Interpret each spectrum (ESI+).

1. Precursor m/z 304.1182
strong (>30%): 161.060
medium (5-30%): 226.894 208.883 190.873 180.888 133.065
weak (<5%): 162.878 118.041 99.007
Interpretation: Composition C16H18NO5+; not identified further. Class: Cinnamic acids and derivatives. Confidence 0.96. Eluted at 8.7 min.
Peaks: 133.065 C9H9O+; 161.060 C10H9O2+

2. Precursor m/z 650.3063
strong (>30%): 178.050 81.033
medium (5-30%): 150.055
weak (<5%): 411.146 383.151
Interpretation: No confident match or formula. Eluted at 8.8 min.

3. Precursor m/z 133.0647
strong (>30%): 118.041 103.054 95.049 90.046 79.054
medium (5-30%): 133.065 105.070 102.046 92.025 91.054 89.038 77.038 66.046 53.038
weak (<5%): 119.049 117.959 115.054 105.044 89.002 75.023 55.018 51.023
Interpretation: Composition C9H9O+; not identified further. Possibly formed in the source. Confidence 1.00. Eluted at 8.7 min.
Peaks: 51.023 C4H3+ (C5H6O lost); 53.038 C4H5+ (C5H4O lost); 77.038 C6H5+ (C3H4O lost); 79.054 C6H7+ (C3H2O lost); 89.038 C7H5+ (C2H4O lost); 90.046 C7H6+•; 91.054 C7H7+ (C2H2O lost); 92.025 C6H4O+•; 95.049 C6H7O+ (C3H2 lost); 103.054 C8H7+ (CH2O lost); 105.070 C8H9+ (CO lost); 118.041 C8H6O+•; 133.065 C9H9O+ precursor

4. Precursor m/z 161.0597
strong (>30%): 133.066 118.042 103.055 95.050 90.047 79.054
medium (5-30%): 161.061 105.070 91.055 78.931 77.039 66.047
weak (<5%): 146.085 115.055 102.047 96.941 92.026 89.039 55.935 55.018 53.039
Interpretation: Composition C10H9O2+; not identified further. Class: Cinnamic acids and derivatives. Possibly formed in the source. Confidence 1.00. Eluted at 8.9 min.
Peaks: 77.039 C6H5+ (C4H4O2 lost); 79.054 C6H7+ (C4H2O2 lost); 90.047 C7H6+•; 91.055 C7H7+ (C3H2O2 lost); 95.050 C6H7O+ (C4H2O lost); 103.055 C8H7+ (C2H2O2 lost); 105.070 C8H9+ (C2O2 lost); 118.042 C8H6O+•; 133.066 C9H9O+ (CO lost); 161.061 C10H9O2+ precursor

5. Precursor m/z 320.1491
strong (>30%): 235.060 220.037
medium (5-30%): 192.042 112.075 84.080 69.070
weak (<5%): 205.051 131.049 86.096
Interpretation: C17H22NO5+; most likely C17H21NO5 as [M+H]+. No structure assigned. Confidence 0.89. Eluted at 9.0 min.
Peaks: 69.070 C5H9+; 84.080 C5H10N+; 112.075 C6H10NO+; 131.049 C9H7O+; 220.037 C11H8O5+•; 235.060 C12H11O5+ (C5H11N lost)

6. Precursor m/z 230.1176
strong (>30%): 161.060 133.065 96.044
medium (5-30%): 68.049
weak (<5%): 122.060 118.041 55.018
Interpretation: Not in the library, but it fragments like Piperlotine A (COc1ccc(C=CC(=O)N2CCCC2)cc1) offset by -2.0157 = -H2. 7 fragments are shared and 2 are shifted. Formula C14H15NO2, [M+H]+. Reads as two fewer hydrogens (one more ring or double bond). The scaffold is a hypothesis. Eluted at 8.6 min.
Peaks: 55.018 C3H3O+; 68.049 C4H6N+; 96.044 C5H6NO+; 122.060 C7H8NO+; 133.065 C9H9O+ (C5H7NO lost); 161.060 C10H9O2+ (C4H7N lost)

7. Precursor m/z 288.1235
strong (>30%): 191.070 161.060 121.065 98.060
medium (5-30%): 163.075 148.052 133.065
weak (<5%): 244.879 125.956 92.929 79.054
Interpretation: Tentative composition C16H18NO4+. Confidence 0.74. Eluted at 8.8 min.
Peaks: 98.060 C5H8NO+; 121.065 C8H9O+; 133.065 C9H9O+; 161.060 C10H9O2+; 163.075 C10H11O2+; 191.070 C11H11O3+ (C5H7NO lost)
Possible structures for C16H17NO4 [M+H]+ (probability): COc1ccc(C=CC(=O)N2CCC=CC2=O)cc1OC: 15%; something else: 85%

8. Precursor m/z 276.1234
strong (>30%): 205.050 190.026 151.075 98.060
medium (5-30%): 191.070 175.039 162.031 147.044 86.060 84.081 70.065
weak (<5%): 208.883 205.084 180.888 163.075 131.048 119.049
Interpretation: C15H18NO4+; most likely C15H17NO4 as [M+H]+. No structure assigned. Confidence 0.96. Eluted at 8.4 min.
Peaks: 70.065 C4H8N+; 84.081 C5H10N+; 86.060 C4H8NO+; 98.060 C5H8NO+; 147.044 C9H7O2+; 151.075 C9H11O2+; 175.039 C10H7O3+; 190.026 C10H6O4+•; 191.070 C11H11O3+ (C4H7NO lost); 205.050 C11H9O4+ (C4H9N lost)
Possible structures for C15H17NO4 [M+H]+ (probability): COc1cc2c(cc1C=CC(=O)N1CCCC1)OCO2: 49%; COc1cc(C=CC(=O)N2CCCC2)cc2c1OCO2: 5%; something else: 46%

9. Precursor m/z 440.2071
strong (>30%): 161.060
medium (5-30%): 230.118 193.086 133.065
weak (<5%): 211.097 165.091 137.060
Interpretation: Composition C25H30NO6+; not identified further. Confidence 0.99. Eluted at 8.6 min.
Peaks: 133.065 C9H9O+; 137.060 C8H9O2+; 161.060 C10H9O2+; 193.086 C11H13O3+; 211.097 C11H15O4+; 230.118 C14H16NO2+

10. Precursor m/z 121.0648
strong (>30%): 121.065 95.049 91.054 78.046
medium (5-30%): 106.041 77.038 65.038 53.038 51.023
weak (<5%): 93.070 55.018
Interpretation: Composition C8H9O+; not identified further. Confidence 1.00. Co-elutes with scan 7, which gives this ion as a fragment: possibly formed in the source. Eluted at 8.9 min.
Peaks: 51.023 C4H3+ (C4H6O lost); 53.038 C4H5+ (C4H4O lost); 65.038 C5H5+ (C3H4O lost); 77.038 C6H5+ (C2H4O lost); 78.046 C6H6+•; 91.054 C7H7+ (CH2O lost); 95.049 C6H7O+ (C2H2 lost); 121.065 C8H9O+ precursor

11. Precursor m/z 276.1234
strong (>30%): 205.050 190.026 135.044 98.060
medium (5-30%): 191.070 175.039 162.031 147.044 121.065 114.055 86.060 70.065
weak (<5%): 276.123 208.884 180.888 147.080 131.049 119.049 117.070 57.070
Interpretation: C15H18NO4+; most likely C15H17NO4 as [M+H]+. No structure assigned. Confidence 0.93. Eluted at 9.1 min.
Peaks: 70.065 C4H8N+; 86.060 C4H8NO+; 98.060 C5H8NO+; 114.055 C5H8NO2+; 121.065 C8H9O+; 135.044 C8H7O2+; 147.044 C9H7O2+; 175.039 C10H7O3+; 190.026 C10H6O4+•; 191.070 C11H11O3+ (C4H7NO lost); 205.050 C11H9O4+ (C4H9N lost); 276.123 C15H18NO4+ precursor
Possible structures for C15H17NO4 [M+H]+ (probability): COc1cc2c(cc1C=CC(=O)N1CCCC1)OCO2: 49%; COc1cc(C=CC(=O)N2CCCC2)cc2c1OCO2: 5%; something else: 46%

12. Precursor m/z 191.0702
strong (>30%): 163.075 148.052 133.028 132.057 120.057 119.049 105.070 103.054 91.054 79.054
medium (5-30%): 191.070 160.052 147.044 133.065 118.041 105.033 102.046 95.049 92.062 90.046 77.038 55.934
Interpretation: Composition C11H11O3+; not identified further. Class: Cinnamic acids and derivatives. Possibly formed in the source. Confidence 1.00. Eluted at 8.6 min.
Peaks: 77.038 C6H5+; 79.054 C6H7+; 91.054 C7H7+; 92.062 C7H8+•; 95.049 C6H7O+ (C5H4O2 lost); 102.046 C8H6+•; 103.054 C8H7+ (C3H4O3 lost); 105.033 C7H5O+ (C4H6O2 lost); 105.070 C8H9+ (C3H2O3 lost); 118.041 C8H6O+•; 119.049 C8H7O+ (C3H4O2 lost); 120.057 C8H8O+•; 132.057 C9H8O+•; 133.028 C8H5O2+ (C3H6O lost); 133.065 C9H9O+ (C2H2O2 lost); 147.044 C9H7O2+ (C2H4O lost); 148.052 C9H8O2+•; 160.052 C10H8O2+•; 163.075 C10H11O2+ (CO lost); 191.070 C11H11O3+ precursor

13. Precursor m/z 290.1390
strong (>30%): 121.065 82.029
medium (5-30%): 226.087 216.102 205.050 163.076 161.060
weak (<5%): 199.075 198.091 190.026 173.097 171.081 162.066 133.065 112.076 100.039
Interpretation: C16H20NO4+; most likely C16H19NO4 as [M+H]+. No structure assigned. Confidence 0.92. Eluted at 9.1 min.
Peaks: 82.029 C4H4NO+; 121.065 C8H9O+; 161.060 C10H9O2+; 163.076 C10H11O2+; 199.075 C13H11O2+ (C3H9NO2 lost); 205.050 C11H9O4+ (C5H11N lost); 216.102 C13H14NO2+ (C3H6O2 lost); 226.087 C14H12NO2+ (C2H8O2 lost)

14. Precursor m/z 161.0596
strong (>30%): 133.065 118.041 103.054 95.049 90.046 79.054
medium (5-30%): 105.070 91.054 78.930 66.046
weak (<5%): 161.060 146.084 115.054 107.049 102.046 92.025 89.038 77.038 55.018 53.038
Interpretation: Composition C10H9O2+; not identified further. Confidence 1.00. Possibly an in-source product of scan 13. Eluted at 9.1 min.
Peaks: 77.038 C6H5+ (C4H4O2 lost); 79.054 C6H7+ (C4H2O2 lost); 90.046 C7H6+•; 91.054 C7H7+ (C3H2O2 lost); 95.049 C6H7O+ (C4H2O lost); 103.054 C8H7+ (C2H2O2 lost); 105.070 C8H9+ (C2O2 lost); 118.041 C8H6O+•; 133.065 C9H9O+ (CO lost); 161.060 C10H9O2+ precursor

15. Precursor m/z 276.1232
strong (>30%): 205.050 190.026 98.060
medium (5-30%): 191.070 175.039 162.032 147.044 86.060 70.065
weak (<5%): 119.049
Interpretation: C15H18NO4+; most likely C15H17NO4 as [M+H]+. No structure assigned. Confidence 0.99. Eluted at 8.9 min.
Peaks: 70.065 C4H8N+; 86.060 C4H8NO+; 98.060 C5H8NO+; 119.049 C8H7O+; 147.044 C9H7O2+; 175.039 C10H7O3+; 190.026 C10H6O4+•; 191.070 C11H11O3+ (C4H7NO lost); 205.050 C11H9O4+ (C4H9N lost)
Possible structures for C15H17NO4 [M+H]+ (probability): COc1cc2c(cc1C=CC(=O)N1CCCC1)OCO2: 49%; COc1cc(C=CC(=O)N2CCCC2)cc2c1OCO2: 5%; something else: 46%

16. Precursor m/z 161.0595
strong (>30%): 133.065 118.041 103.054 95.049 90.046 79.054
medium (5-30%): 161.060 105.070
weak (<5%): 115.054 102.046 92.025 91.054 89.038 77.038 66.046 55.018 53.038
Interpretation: Composition C10H9O2+; not identified further. Confidence 0.99. Eluted at 8.7 min.
Peaks: 79.054 C6H7+ (C4H2O2 lost); 90.046 C7H6+•; 91.054 C7H7+ (C3H2O2 lost); 95.049 C6H7O+ (C4H2O lost); 103.054 C8H7+ (C2H2O2 lost); 105.070 C8H9+ (C2O2 lost); 118.041 C8H6O+•; 133.065 C9H9O+ (CO lost); 161.060 C10H9O2+ precursor

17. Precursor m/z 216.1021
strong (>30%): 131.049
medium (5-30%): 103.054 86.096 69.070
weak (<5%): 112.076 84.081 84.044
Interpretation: Composition C13H14NO2+; not identified further. Class: Cinnamic acids and derivatives. Confidence 0.97. Eluted at 8.8 min.
Peaks: 69.070 C5H9+; 103.054 C8H7+; 112.076 C6H10NO+; 131.049 C9H7O+ (C4H7NO lost)

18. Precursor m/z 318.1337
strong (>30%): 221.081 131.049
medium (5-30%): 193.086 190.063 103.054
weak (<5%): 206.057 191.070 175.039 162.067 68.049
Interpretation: Composition C17H20NO5+; not identified further. Class: Cinnamic acids and derivatives. Confidence 1.00. Eluted at 9.0 min.
Peaks: 103.054 C8H7+; 131.049 C9H7O+; 190.063 C11H10O3+•; 193.086 C11H13O3+; 221.081 C12H13O4+ (C5H7NO lost)

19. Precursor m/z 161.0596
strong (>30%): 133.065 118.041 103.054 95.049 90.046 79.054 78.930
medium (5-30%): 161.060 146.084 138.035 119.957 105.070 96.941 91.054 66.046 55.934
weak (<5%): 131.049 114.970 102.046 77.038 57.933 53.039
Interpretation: Composition C10H9O2+; not identified further. Class: Cinnamic acids and derivatives. Possibly formed in the source. Confidence 1.00. Eluted at 8.6 min.
Peaks: 79.054 C6H7+ (C4H2O2 lost); 90.046 C7H6+•; 91.054 C7H7+ (C3H2O2 lost); 95.049 C6H7O+ (C4H2O lost); 103.054 C8H7+ (C2H2O2 lost); 105.070 C8H9+ (C2O2 lost); 118.041 C8H6O+•; 133.065 C9H9O+ (CO lost); 161.060 C10H9O2+ precursor

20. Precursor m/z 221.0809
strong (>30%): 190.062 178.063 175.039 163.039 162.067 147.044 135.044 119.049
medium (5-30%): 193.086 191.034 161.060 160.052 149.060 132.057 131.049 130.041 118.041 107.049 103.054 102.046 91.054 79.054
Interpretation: Composition C12H13O4+; not identified further. Possibly formed in the source. Confidence 1.00. Eluted at 8.7 min.
Peaks: 79.054 C6H7+; 91.054 C7H7+; 102.046 C8H6+•; 103.054 C8H7+; 107.049 C7H7O+; 118.041 C8H6O+•; 119.049 C8H7O+; 130.041 C9H6O+•; 131.049 C9H7O+ (C3H6O3 lost); 132.057 C9H8O+•; 135.044 C8H7O2+ (C4H6O2 lost); 147.044 C9H7O2+ (C3H6O2 lost); 149.060 C9H9O2+ (C3H4O2 lost); 160.052 C10H8O2+•; 161.060 C10H9O2+ (C2H4O2 lost); 162.067 C10H10O2+•; 163.039 C9H7O3+ (C3H6O lost); 175.039 C10H7O3+ (C2H6O lost); 178.063 C10H10O3+•; 190.062 C11H10O3+•; 191.034 C10H7O4+ (C2H6 lost); 193.086 C11H13O3+ (CO lost)

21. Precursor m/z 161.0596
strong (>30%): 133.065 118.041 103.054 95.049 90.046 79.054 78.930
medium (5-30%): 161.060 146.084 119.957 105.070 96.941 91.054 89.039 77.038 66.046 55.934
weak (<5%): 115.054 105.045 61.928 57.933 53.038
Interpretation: Composition C10H9O2+; not identified further. Class: Cinnamic acids and derivatives. Confidence 1.00. Eluted at 8.5 min.
Peaks: 77.038 C6H5+ (C4H4O2 lost); 79.054 C6H7+ (C4H2O2 lost); 89.039 C7H5+ (C3H4O2 lost); 90.046 C7H6+•; 91.054 C7H7+ (C3H2O2 lost); 95.049 C6H7O+ (C4H2O lost); 103.054 C8H7+ (C2H2O2 lost); 105.070 C8H9+ (C2O2 lost); 118.041 C8H6O+•; 133.065 C9H9O+ (CO lost); 161.060 C10H9O2+ precursor

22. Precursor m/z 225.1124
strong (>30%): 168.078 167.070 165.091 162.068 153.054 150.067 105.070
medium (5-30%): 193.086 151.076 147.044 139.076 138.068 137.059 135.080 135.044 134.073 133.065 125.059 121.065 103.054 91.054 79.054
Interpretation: Composition C12H17O4+; not identified further. Class: Benzene and substituted derivatives. Confidence 1.00. Eluted at 8.6 min.
Peaks: 79.054 C6H7+; 91.054 C7H7+; 103.054 C8H7+; 105.070 C8H9+; 121.065 C8H9O+; 125.059 C7H9O2+; 133.065 C9H9O+ (C3H8O3 lost); 135.044 C8H7O2+ (C4H10O2 lost); 135.080 C9H11O+ (C3H6O3 lost); 137.059 C8H9O2+ (C4H8O2 lost); 139.076 C8H11O2+ (C4H6O2 lost); 147.044 C9H7O2+ (C3H10O2 lost); 150.067 C9H10O2+•; 151.076 C9H11O2+ (C3H6O2 lost); 153.054 C8H9O3+ (C4H8O lost); 162.068 C10H10O2+•; 165.091 C10H13O2+ (C2H4O2 lost); 167.070 C9H11O3+ (C3H6O lost); 168.078 C9H12O3+•; 193.086 C11H13O3+ (CH4O lost)

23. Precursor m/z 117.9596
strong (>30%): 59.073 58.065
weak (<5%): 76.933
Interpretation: No annotation. Eluted at 9.0 min.

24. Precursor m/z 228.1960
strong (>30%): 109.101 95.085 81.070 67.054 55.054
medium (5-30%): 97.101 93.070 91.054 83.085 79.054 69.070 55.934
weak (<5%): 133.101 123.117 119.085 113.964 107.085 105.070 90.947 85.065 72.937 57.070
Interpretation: Composition C13H26NO2+; not identified further. Confidence 1.00. Eluted at 8.4 min.
Peaks: 55.054 C4H7+; 57.070 C4H9+; 67.054 C5H7+; 69.070 C5H9+; 79.054 C6H7+; 81.070 C6H9+; 83.085 C6H11+; 91.054 C7H7+; 93.070 C7H9+; 95.085 C7H11+; 97.101 C7H13+; 105.070 C8H9+; 109.101 C8H13+; 119.085 C9H11+; 133.101 C10H13+ (C3H13NO2 lost)

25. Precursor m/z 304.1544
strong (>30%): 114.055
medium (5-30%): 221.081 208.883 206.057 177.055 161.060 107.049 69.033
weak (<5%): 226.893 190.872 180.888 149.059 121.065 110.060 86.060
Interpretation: Composition C17H22NO4+; not identified further. Confidence 0.98. Eluted at 8.5 min.
Peaks: 69.033 C4H5O+; 107.049 C7H7O+; 110.060 C6H8NO+; 114.055 C5H8NO2+; 149.059 C9H9O2+; 161.060 C10H9O2+; 177.055 C10H9O3+; 221.081 C12H13O4+ (C5H9N lost)

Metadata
Organism or sample type: Piper
Instrument: Orbitrap ID-X
Study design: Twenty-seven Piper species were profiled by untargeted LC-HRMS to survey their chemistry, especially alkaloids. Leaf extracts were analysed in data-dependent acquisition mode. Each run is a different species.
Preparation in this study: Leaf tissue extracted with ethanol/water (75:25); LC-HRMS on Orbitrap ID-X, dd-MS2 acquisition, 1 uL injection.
Extract: ethanol/water 75:25
Material: leaf
Method: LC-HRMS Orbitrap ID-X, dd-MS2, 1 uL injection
Study: Piper Plants LC-HRMS Screening
